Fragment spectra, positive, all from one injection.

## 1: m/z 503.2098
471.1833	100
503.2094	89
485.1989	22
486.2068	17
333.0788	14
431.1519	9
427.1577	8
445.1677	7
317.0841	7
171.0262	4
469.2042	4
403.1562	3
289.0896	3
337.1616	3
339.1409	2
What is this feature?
C21H36NaO12+; most likely C21H36O12 as [M+Na]+. No structure assigned. Observed at 262 s.
Peaks: 503.2094 = C21H36NaO12+ (precursor); 486.2068 = C21H35NaO11+•; 485.1989 = C21H34NaO11+ (loss of H2O); 471.1833 = C20H32NaO11+ (loss of CH4O); 445.1677 = C18H30NaO11+ (loss of C3H6O); 431.1519 = C17H28NaO11+ (loss of C4H8O); 427.1577 = C18H28NaO10+ (loss of C3H8O2); 333.0788 = C11H18NaO10+; 317.0841 = C11H18NaO9+; 171.0262 = C5H8NaO5+

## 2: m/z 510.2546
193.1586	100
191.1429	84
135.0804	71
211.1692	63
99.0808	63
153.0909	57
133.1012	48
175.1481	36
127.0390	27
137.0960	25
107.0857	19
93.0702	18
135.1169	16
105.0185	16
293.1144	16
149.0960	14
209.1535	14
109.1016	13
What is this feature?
C22H40NO12+; most likely C22H36O12 as [M+NH4]+. No structure assigned. Observed at 265 s.
Peaks: 211.1692 = C13H23O2+; 209.1535 = C13H21O2+; 193.1586 = C13H21O+; 191.1429 = C13H19O+; 175.1481 = C13H19+; 153.0909 = C9H13O2+; 149.0960 = C10H13O+; 137.0960 = C9H13O+; 135.1169 = C10H15+; 135.0804 = C9H11O+; 133.1012 = C10H13+; 127.0390 = C6H7O3+; 109.1016 = C8H13+; 107.0857 = C8H11+; 105.0185 = C3H5O4+; 99.0808 = C6H11O+; 93.0702 = C7H9+

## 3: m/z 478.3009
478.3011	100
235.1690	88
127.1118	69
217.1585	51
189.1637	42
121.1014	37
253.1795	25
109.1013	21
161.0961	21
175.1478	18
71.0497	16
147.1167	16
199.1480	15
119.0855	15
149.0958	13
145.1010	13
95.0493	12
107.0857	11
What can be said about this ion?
C23H44NO9+; most likely C23H40O9 as [M+NH4]+. No structure assigned. Observed at 267 s.
Peaks: 478.3011 = C23H44NO9+ (precursor); 253.1795 = C15H25O3+; 235.1690 = C15H23O2+; 217.1585 = C15H21O+; 199.1480 = C15H19+; 189.1637 = C14H21+; 175.1478 = C13H19+; 161.0961 = C11H13O+; 149.0958 = C10H13O+; 147.1167 = C11H15+; 145.1010 = C11H13+; 127.1118 = C8H15O+; 121.1014 = C9H13+; 119.0855 = C9H11+; 109.1013 = C8H13+; 107.0857 = C8H11+; 95.0493 = C6H7O+; 71.0497 = C4H7O+

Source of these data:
Species: Paeonia
MS platform: Orbitrap Fusion
Run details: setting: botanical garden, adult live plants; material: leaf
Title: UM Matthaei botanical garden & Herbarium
